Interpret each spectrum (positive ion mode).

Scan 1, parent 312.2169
259.1698:100[C17H23O2+ (loss of 2 H2O + NH3)] 213.1645:60[C16H21+ (loss of CH9NO4)] 277.1803:46[C17H25O3+ (loss of H2O + NH3)] 231.1748:36[C16H23O+ (loss of CH7NO3)] 131.0862:32[C10H11+] 81.0702:21[C6H9+] 157.1015:21[C12H13+] 260.1731:18 95.0857:12[C7H11+] 267.1747:11 109.1016:11[C8H13+] 105.0702:10[C8H9+] 214.1678:10 278.1838:9 121.1016:8[C9H13+] 225.1279:8 241.1592:7[C17H21O+ (loss of H9NO3)] 294.2189:7 143.0861:7[C11H11+] 117.0703:7[C9H9+] 232.1782:6 67.0547:6[C5H7+] 107.0859:6[C8H11+] 119.0860:6[C9H11+] 93.0701:6[C7H9+] 133.1017:6[C10H13+] 91.0544:6[C7H7+] 147.1174:5[C11H15+] 83.0858:5[C6H11+] 69.0703:5[C5H9+] 135.1174:5[C10H15+] 211.1123:5 171.1172:5[C13H15+] 193.1233:4[C12H17O2+]
Call: Likely formula C17H26O4 ([M+NH4]+, ion C17H30NO4+). It comes off at 207 s.

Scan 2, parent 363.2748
121.1016:100[C9H13+] 95.0857:73[C7H11+] 135.1173:72[C10H15+] 81.0701:70[C6H9+] 107.0858:68[C8H11+] 277.2165:67[C18H29O2+ (loss of CH10O4)] 93.0701:56[C7H9+] 67.0546:48[C5H7+] 109.1015:47[C8H13+] 139.1123:38[C9H15O+] 159.1171:37[C12H15+] 71.0495:35[C4H7O+] 119.0860:28[C9H11+] 125.0966:27[C8H13O+] 147.1174:27[C11H15+] 149.1329:27[C11H17+] 133.1017:27[C10H13+] 85.0650:26[C5H9O+] 259.2059:26[C18H27O+] 79.0545:25[C6H7+] 69.0703:25[C5H9+] 97.1014:25[C7H13+] 149.0965:24[C10H13O+] 131.0861:23[C10H11+] 83.0857:22[C6H11+] 301.1802:22 275.2008:19[C18H27O2+ (loss of CH12O4)] 145.1017:19[C11H13+] 283.1696:18 111.0808:18[C7H11O+] 105.0701:18[C8H9+] 347.1859:18 293.2115:18[C18H29O3+ (loss of CH10O3)] 295.2269:18[C18H31O3+ (loss of CH8O3)] 99.0807:17[C6H11O+] 309.2428:17[C19H33O3+ (loss of 3 H2O)]
Call: Likely formula C19H38O6 ([M+H]+, ion C19H39O6+). Class: Fatty Acyls. It comes off at 216 s.

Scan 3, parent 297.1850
209.1332:100[C16H17+ (loss of C4H8O2)] 251.1798:71[C19H23+ (loss of CH2O2)] 297.1853:52[C20H25O2+ precursor] 173.1331:18[C13H17+] 210.1365:18 252.1832:15 111.0444:9[C6H7O2+] 147.1174:8[C11H15+] 237.1277:8[C17H17O+ (loss of C3H8O)] 167.0860:8[C13H11+] 181.1017:7[C14H13+] 113.0601:6[C6H9O2+] 197.1334:6[C15H17+] 131.0861:6[C10H11+] 136.0625:6 143.0861:6[C11H11+] 187.1489:6[C14H19+] 279.1741:5[C20H23O+ (loss of H2O)] 145.1017:5[C11H13+] 169.1015:5[C13H13+] 95.0494:4[C6H7O+]
Call: Ion formula C20H25O2+; adduct and structure open. It comes off at 209 s.

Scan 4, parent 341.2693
109.0651:100[C7H9O+] 81.0701:51[C6H9+] 95.0857:41[C7H11+] 107.0858:38[C8H11+] 121.1016:37[C9H13+] 109.1015:33[C8H13+] 93.0700:32[C7H9+] 95.0493:30[C6H7O+] 69.0703:26[C5H9+] 111.0808:23[C7H11O+] 119.0860:20[C9H11+] 123.1172:20[C9H15+] 105.0701:18[C8H9+] 83.0858:18[C6H11+] 149.1329:17[C11H17+] 133.1017:17[C10H13+] 135.1173:16[C10H15+] 123.0809:16[C8H11O+] 125.0966:15[C8H13O+] 67.0546:14[C5H7+] 79.0545:14[C6H7+] 147.1173:14[C11H15+] 149.0964:13[C10H13O+] 139.1124:13[C9H15O+] 137.0967:13[C9H13O+] 289.1805:13 97.0649:13[C6H9O+] 145.1016:12[C11H13+] 85.0650:12[C5H9O+] 97.1014:11[C7H13+] 151.0758:11[C9H11O2+] 173.1332:11[C13H17+] 99.0807:11[C6H11O+] 137.1331:10[C10H17+] 159.1170:10[C12H15+] 261.1487:10
Call: Ion formula C20H37O4+; adduct and structure open. It comes off at 203 s.

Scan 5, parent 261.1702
193.1233:100[C12H17O2+ (loss of CH8O3)] 147.1174:98[C11H15+] 175.1124:50[C12H15O+ (loss of CH10O4)] 225.1490:48[C13H21O3+ (loss of 2 H2O)] 165.1278:25[C11H17O+ (loss of C2H8O4)] 157.1015:20[C12H13+] 119.0860:19[C9H11+] 133.1018:19[C10H13+] 81.0702:18[C6H9+] 229.1438:17[C12H21O4+ (loss of CH4O)] 211.1335:15[C12H19O3+ (loss of CH6O2)] 194.1266:15 91.0544:15[C7H7+] 105.0703:14[C8H9+] 148.1207:12 121.1017:9[C9H13+] 195.1025:9[C11H15O3+ (loss of C2H10O2)] 107.0858:8[C8H11+] 131.0863:8[C10H11+] 67.0547:7[C5H7+] 97.0650:7[C6H9O+] 227.1283:6[C12H19O4+ (loss of CH6O)] 69.0703:6[C5H9+] 149.0966:6[C10H13O+] 79.0545:6[C6H7+] 176.1155:6 243.1596:6[C13H23O4+ (loss of H2O)] 167.1070:6[C10H15O2+ (loss of C3H10O3)] 226.1521:6 123.1173:6[C9H15+] 95.0858:6[C7H11+] 93.0702:6[C7H9+] 111.0444:5[C6H7O2+] 109.0651:5[C7H9O+] 215.1799:5 86.0967:5
Call: Likely formula C13H24O5 ([M+H]+, ion C13H25O5+). It comes off at 202 s.
Structure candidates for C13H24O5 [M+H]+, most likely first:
- COC(=O)CCCCCCCCC(O)CC(=O)O (in silico) (0.08)
- 3-methoxydodecanedioic acid, COC(CCCCCCCCC(=O)O)CC(=O)O (0.04)
- something else (0.88)

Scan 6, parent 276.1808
227.1281:100[C12H19O4+ (loss of CH7NO)] 191.1073:76[C12H15O2+ (loss of CH11NO3)] 181.1228:53[C11H17O2+ (loss of C2H9NO3)] 209.1178:46[C12H17O3+ (loss of CH9NO2)] 163.1120:44[C11H15O+] 111.0444:34[C6H7O2+] 241.1438:28[C13H21O4+ (loss of H2O + NH3)] 121.1016:25[C9H13+] 109.1015:19[C8H13+] 245.1388:19[C12H21O5+ (loss of CH5N)] 231.1747:16 228.1315:16 153.1277:14[C10H17O+] 135.1174:13[C10H15+] 81.0701:13[C6H9+] 95.0857:13[C7H11+] 123.0808:12[C8H11O+] 115.0393:12[C5H7O3+] 145.1017:11[C11H13+] 67.0546:10[C5H7+] 173.0967:10[C12H13O+] 192.1105:10 93.0701:10[C7H9+] 107.0858:9[C8H11+] 147.1173:9[C11H15+] 213.1643:9 119.0860:8[C9H11+] 111.0808:8[C7H11O+] 210.1212:7 149.0965:7[C10H13O+] 97.0650:7[C6H9O+] 131.0861:6[C10H11+] 79.0544:6[C6H7+] 139.1123:6[C9H15O+] 109.0651:6[C7H9O+] 182.1263:6
Call: Ion formula C13H26NO5+; adduct and structure open. It comes off at 215 s.

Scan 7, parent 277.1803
213.1645:100[C16H21+ (loss of CH2O2 + H2O)] 231.1748:90[C16H23O+ (loss of CH2O2)] 81.0702:73[C6H9+] 277.1805:66[C17H25O3+ precursor] 259.1698:42[C17H23O2+ (loss of H2O)] 121.1017:35[C9H13+] 157.1015:32[C12H13+] 131.0861:28[C10H11+] 123.0809:26[C8H11O+] 109.0652:23[C7H9O+] 105.0702:23[C8H9+] 95.0857:22[C7H11+] 107.0859:22[C8H11+] 214.1678:20 109.1015:20[C8H13+] 232.1782:19 93.0701:18[C7H9+] 171.1172:15[C13H15+] 147.1174:15[C11H15+] 133.1017:15[C10H13+] 67.0547:14[C5H7+] 91.0544:14[C7H7+] 143.0861:14[C11H11+] 135.1175:13[C10H15+] 145.1019:13[C11H13+] 83.0858:13 193.1232:12[C12H17O2+ (loss of C5H8O)] 119.0860:12[C9H11+] 173.1331:11[C13H17+] 79.0546:11[C6H7+] 203.1801:11 117.0703:11[C9H9+] 149.0965:10[C10H13O+] 139.1124:9 260.1735:9 159.1172:9[C12H15+]
Call: Level 3: related to the [M+H-H2O]+ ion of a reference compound, C=C1CCC2C(C)(C(=O)O)CCCC2(C)C1CCC(=CCO)CO, with -C3H6 (-42.0470 Da). That gives C17H25O3+. The formula is firmer than the structure. May be an in-source fragment of scan 1. It comes off at 207 s.

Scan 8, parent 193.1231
147.1174:100[C11H15+ (loss of CH2O2)] 175.1123:97[C12H15O+ (loss of H2O)] 193.1233:86[C12H17O2+ precursor] 157.1015:55[C12H13+ (loss of 2 H2O)] 135.0446:48[C8H7O2+ (loss of C4H10)] 133.1017:45[C10H13+ (loss of C2H4O2)] 153.0411:39 130.0174:33 119.0860:30[C9H11+ (loss of C3H6O2)] 129.0203:27 91.0544:26[C7H7+] 105.0702:23[C8H9+ (loss of C4H8O2)] 149.0965:23[C10H13O+ (loss of C2H4O)] 97.0650:19[C6H9O+ (loss of C6H8O)] 93.0701:19[C7H9+] 131.0861:17[C10H11+ (loss of C2H6O2)] 81.0701:17[C6H9+] 67.0547:16[C5H7+] 58.0657:14 109.0652:13[C7H9O+ (loss of C5H8O)] 176.1154:12 95.0493:12[C6H7O+ (loss of C6H10O)] 79.0546:11[C6H7+] 128.0197:11 148.1207:11 107.0859:10[C8H11+ (loss of C4H6O2)] 129.0704:10[C10H9+ (loss of C2H8O2)] 177.0553:9 135.1173:9[C10H15+ (loss of C2H2O2)] 165.1278:9[C11H17O+ (loss of CO)] 111.9688:9 133.0654:8[C9H9O+ (loss of C3H8O)] 69.0703:8[C5H9+] 158.1048:7 71.9522:7 121.1016:7[C9H13+ (loss of C3H4O2)]
Call: Ion formula C12H17O2+; adduct and structure open. It comes off at 208 s.

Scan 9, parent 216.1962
163.1484:100[C12H19+ (loss of 2 H2O + NH3)] 83.0858:59[C6H11+] 181.1592:49[C12H21O+ (loss of H2O + NH3)] 97.1014:43[C7H13+] 81.0702:36[C6H9+] 107.0858:35[C8H11+] 69.0703:31[C5H9+] 121.1016:29[C9H13+ (loss of C3H13NO2)] 95.0857:25[C7H11+] 55.0548:24[C4H7+] 198.1862:24[C12H24NO+ (loss of H2O)] 97.0651:22[C6H9O+] 125.0967:19 111.0808:19[C7H11O+] 57.0705:18[C4H9+] 202.1236:16 93.0701:15[C7H9+] 71.0859:12[C5H11+] 109.1016:12[C8H13+] 135.1174:12[C10H15+ (loss of C2H11NO2)] 164.1518:11 72.0812:11[C4H10N+] 67.0547:10[C5H7+] 85.0650:8[C5H9O+] 216.1961:8[C12H26NO2+ precursor] 123.1173:8[C9H15+ (loss of C3H11NO2)] 182.1628:8 139.1125:7[C9H15O+ (loss of C3H11NO)] 114.0917:7[C6H12NO+] 71.0495:7[C4H7O+] 100.0759:7[C5H10NO+] 190.1234:7 86.0965:6[C5H12N+] 86.0603:6[C4H8NO+] 79.0545:5[C6H7+] 176.1074:5
Call: Ion formula C12H26NO2+; adduct and structure open. Class: Fatty Acyls. It comes off at 205 s.

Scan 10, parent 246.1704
229.1438:100[C12H21O4+ (loss of NH3)] 147.1173:34[C11H15+ (loss of CH9NO4)] 165.1278:19[C11H17O+ (loss of CH7NO3)] 230.1472:14 175.1123:7[C12H15O+ (loss of H9NO3)] 81.0701:7[C6H9+] 123.1172:7[C9H15+] 105.0702:5[C8H9+] 211.1334:5[C12H19O3+ (loss of H2O + NH3)] 157.1014:5[C12H13+ (loss of H11NO4)] 148.1207:4
Call: Ion formula C12H24NO4+; adduct and structure open. Class: Fatty Acyls. It comes off at 208 s.

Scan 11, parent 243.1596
147.1174:100[C11H15+ (loss of C2H8O4)] 193.1232:76[C12H17O2+ (loss of CH6O2)] 175.1123:59[C12H15O+ (loss of CH8O3)] 157.1015:29[C12H13+ (loss of CH10O4)] 165.1278:25[C11H17O+ (loss of C2H6O3)] 119.0860:24[C9H11+] 133.1018:22[C10H13+] 81.0701:20[C6H9+] 91.0544:19[C7H7+] 225.1489:19[C13H21O3+ (loss of H2O)] 86.0966:18 105.0701:17[C8H9+] 148.1206:15 67.0546:13[C5H7+] 97.0650:11[C6H9O+] 211.1335:10[C12H19O3+ (loss of CH4O)] 95.0857:10[C7H11+] 131.0861:8[C10H11+] 227.1281:8[C12H19O4+ (loss of CH4)] 107.0859:8[C8H11+] 121.1017:8[C9H13+] 93.0701:8[C7H9+] 194.1265:8 109.0651:7[C7H9O+] 69.0703:7[C5H9+] 176.1158:7 79.0545:6[C6H7+] 229.1439:6[C12H21O4+ (loss of CH2)] 179.1071:6[C11H15O2+ (loss of C2H8O2)] 123.1174:6[C9H15+] 129.0703:5[C10H9+] 149.0966:5[C10H13O+ (loss of C3H10O3)] 127.0508:5 224.1643:5 99.0807:5[C6H11O+] 145.1017:5[C11H13+ (loss of C2H10O4)]
Call: Ion C13H23O4+; neutral C13H22O4, RDBE 3; structure open. It comes off at 202 s.

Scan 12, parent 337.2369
153.0914:100[C9H13O2+] 95.0857:70[C7H11+] 81.0701:61[C6H9+] 109.1015:57[C8H13+] 107.0858:54[C8H11+] 125.0966:50[C8H13O+] 123.1172:47[C9H15+] 121.1016:47[C9H13+] 181.0865:45 319.1909:38 125.0602:37[C7H9O2+] 93.0701:35[C7H9+] 69.0703:35[C5H9+] 273.1853:30 119.0860:30[C9H11+] 135.1174:28[C10H15+] 133.1017:27[C10H13+] 135.0810:26[C9H11O+] 319.2271:25[C20H31O3+ (loss of H2O)] 137.0968:25[C9H13O+] 159.1171:25[C12H15+] 167.1071:24[C10H15O2+] 105.0701:24[C8H9+] 165.0914:23[C10H13O2+] 123.0809:23[C8H11O+] 147.1173:23[C11H15+] 337.2375:22[C20H33O4+ precursor] 303.2324:21 151.0757:21[C9H11O2+] 145.1017:21[C11H13+] 149.0965:20[C10H13O+] 131.0860:20[C10H11+] 83.0858:19[C6H11+] 111.0444:19 175.1124:19[C12H15O+] 111.0808:19[C7H11O+]
Call: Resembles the [M+H-H2O]+ spectrum of FA 18:3;O2 (m/z 293.2111); the precursor differs by +C2H4O. That gives C20H33O4+. The link is tentative. It comes off at 216 s.

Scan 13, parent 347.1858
201.0919:100[C13H13O2+] 267.1747:94[C19H23O+ (loss of CH4O4)] 329.1752:56[C20H25O4+ (loss of H2O)] 331.1910:41 285.1853:37[C19H25O2+ (loss of CH2O3)] 211.1124:22[C15H15O+] 347.1855:22[C20H27O5+ precursor] 107.0858:19[C8H11+] 283.1696:17[C19H23O2+ (loss of CH2O2 + H2O)] 313.1802:16 330.1786:14 202.0952:13 95.0857:13[C7H11+] 161.0599:12[C10H9O2+] 301.1801:12[C19H25O3+ (loss of CH2O2)] 159.0807:12[C11H11O+] 227.1070:12[C15H15O2+] 81.0701:11[C6H9+] 249.1640:11[C19H21+ (loss of CH6O5)] 209.1331:10[C16H17+] 167.1070:10[C10H15O2+] 268.1781:10 109.1015:9[C8H13+] 187.1124:9[C13H15O+] 275.2009:9[C18H27O2+ (loss of C2O3)] 161.0963:9[C11H13O+] 121.1016:8[C9H13+] 119.0860:8[C9H11+] 257.1903:8[C18H25O+ (loss of C2H2O4)] 133.1017:8[C10H13+] 145.1016:8[C11H13+] 213.0915:8[C14H13O2+] 219.1018:7[C13H15O3+] 93.0701:7[C7H9+] 67.0546:7[C5H7+] 179.0707:6[C10H11O3+]
Call: Ion formula C20H27O5+; adduct and structure open. It comes off at 202 s.

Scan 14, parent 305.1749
213.1644:100[C16H21+ (loss of C2H4O4)] 173.1330:94[C13H17+] 259.1696:44[C17H23O2+ (loss of CH2O2)] 157.1014:34[C12H13+] 95.0857:26[C7H11+] 81.0701:24[C6H9+] 107.0858:23[C8H11+] 231.1748:23[C16H23O+ (loss of C2H2O3)] 109.0652:22[C7H9O+] 214.1676:19 109.1015:18[C8H13+] 171.1172:18[C13H15+] 159.1171:17[C12H15+] 105.0702:17[C8H9+] 305.1750:17[C18H25O4+ precursor] 121.1016:17[C9H13+] 145.1017:16[C11H13+] 119.0860:15[C9H11+] 174.1363:15 93.0701:15[C7H9+] 180.1026:14 215.1799:12[C16H23+ (loss of C2H2O4)] 131.0861:12[C10H11+] 260.1731:12 133.1017:11[C10H13+] 147.1174:11[C11H15+] 135.1174:11[C10H15+] 69.0703:11[C5H9+] 241.1591:11[C17H21O+ (loss of CH2O2 + H2O)] 67.0546:9[C5H7+] 123.1172:8[C9H15+] 261.1060:8 259.2060:8 167.1070:8[C10H15O2+] 111.0808:8[C7H11O+] 149.1329:8[C11H17+]
Call: Ion formula C18H25O4+; adduct and structure open. This ion alone may not settle the call. It comes off at 217 s.

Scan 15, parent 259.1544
191.1073:100[C12H15O2+ (loss of CH8O3)] 163.1120:93[C11H15O+ (loss of C2H8O4)] 181.1228:91[C11H17O2+ (loss of C2H6O3)] 111.0444:83[C6H7O2+] 227.1281:76[C12H19O4+ (loss of CH4O)] 209.1179:50[C12H17O3+ (loss of CH6O2)] 153.1278:33[C10H17O+] 121.1016:31[C9H13+] 109.1015:29[C8H13+] 135.1174:27[C10H15+] 67.0546:25[C5H7+] 145.1016:24[C11H13+] 173.0966:24[C12H13O+ (loss of CH10O4)] 81.0702:23[C6H9+] 115.0394:22[C5H7O3+] 147.1174:21[C11H15+] 111.0808:20[C7H11O+] 131.0861:19[C10H11+] 93.0701:18[C7H9+] 83.0494:16[C5H7O+] 245.1387:15[C12H21O5+ (loss of CH2)] 119.0860:15[C9H11+] 229.1438:14[C12H21O4+ (loss of CH2O)] 192.1107:14 107.0858:13[C8H11+] 157.1016:13[C12H13+] 164.1155:12 228.1316:12 182.1264:12 149.0965:11[C10H13O+] 213.1646:11 95.0857:10[C7H11+] 105.0702:9[C8H9+] 79.0545:9[C6H7+] 86.0966:9 69.0703:8[C5H9+]
Call: Likely formula C13H22O5 ([M+H]+, ion C13H23O5+). It comes off at 214 s.

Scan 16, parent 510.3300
277.2168:100[C18H29O2+] 189.1129:56[C9H17O4+] 125.0966:48[C8H13O+] 95.0858:42[C7H11+] 99.0807:42[C6H11O+] 81.0702:40[C6H9+] 93.0701:38[C7H9+] 109.1016:37[C8H13+] 127.0395:35[C6H7O3+] 151.1123:35[C10H15O+] 195.1389:34[C12H19O2+] 107.0859:34[C8H11+] 97.1015:32[C7H13+] 71.0859:32[C5H11+] 173.1178:32[C9H17O3+] 67.0547:31[C5H7+] 295.2273:31 86.0967:30 133.1018:30[C10H13+] 85.0287:29[C4H5O2+] 135.1174:27[C10H15+] 213.1492:27[C12H21O3+] 161.1328:27[C12H17+] 105.0702:26[C8H9+] 119.0861:25[C9H11+] 110.0717:24 121.1016:23[C9H13+] 179.1437:23[C12H19O+] 285.1703:22 278.2201:22 159.1172:21[C12H15+] 83.0858:20[C6H11+] 163.1121:20[C11H15O+] 149.1329:20[C11H17+] 69.0339:19[C4H5O+] 198.0884:18[C10H14O4+•]
Call: Ion formula C24H48NO10+; adduct and structure open. It comes off at 206 s.

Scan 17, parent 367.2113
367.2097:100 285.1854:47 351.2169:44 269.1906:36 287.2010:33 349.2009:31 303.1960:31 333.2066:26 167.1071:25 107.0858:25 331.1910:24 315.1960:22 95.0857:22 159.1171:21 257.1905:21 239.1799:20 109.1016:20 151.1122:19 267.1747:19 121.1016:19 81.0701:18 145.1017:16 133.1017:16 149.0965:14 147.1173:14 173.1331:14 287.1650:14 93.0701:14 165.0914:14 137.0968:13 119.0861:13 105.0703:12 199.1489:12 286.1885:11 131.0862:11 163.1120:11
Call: Unknown. It comes off at 209 s.

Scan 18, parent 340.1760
277.1439:100[C16H21O4+ (loss of CH5NO2)] 81.0702:32[C6H9+] 95.0857:31[C7H11+] 74.0716:29 153.0914:27[C9H13O2+] 323.1494:27[C17H23O6+ (loss of NH3)] 109.1015:25[C8H13+] 121.1017:22[C9H13+] 123.1173:22[C9H15+] 107.0858:20[C8H11+] 278.1472:20 69.0703:18[C5H9+] 93.0701:15[C7H9+] 135.1174:14[C10H15+] 305.1389:13[C17H21O5+ (loss of H2O + NH3)] 111.0808:12[C7H11O+] 133.1017:11[C10H13+] 303.2325:11 119.0860:11[C9H11+] 137.1331:10[C10H17+] 109.0652:10[C7H9O+] 97.1014:10[C7H13+] 83.0858:10[C6H11+] 165.0914:10[C10H13O2+] 139.1123:10[C9H15O+] 149.1328:9[C11H17+] 137.0967:9[C9H13O+] 145.1017:9[C11H13+] 267.1962:9 105.0702:9[C8H9+] 147.1174:8[C11H15+] 305.2482:8 125.0965:8[C8H13O+] 67.0546:8[C5H7+] 135.0811:8[C9H11O+] 159.1171:8[C12H15+]
Call: Likely formula C17H22O6 ([M+NH4]+, ion C17H26NO6+). It comes off at 212 s.

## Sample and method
Organism or sample type: Mus musculus
Acquired on: Q-Exactive
This injection: material: feces; genotype: Apoe knockout
Project: ApoEKO IHC mousegut
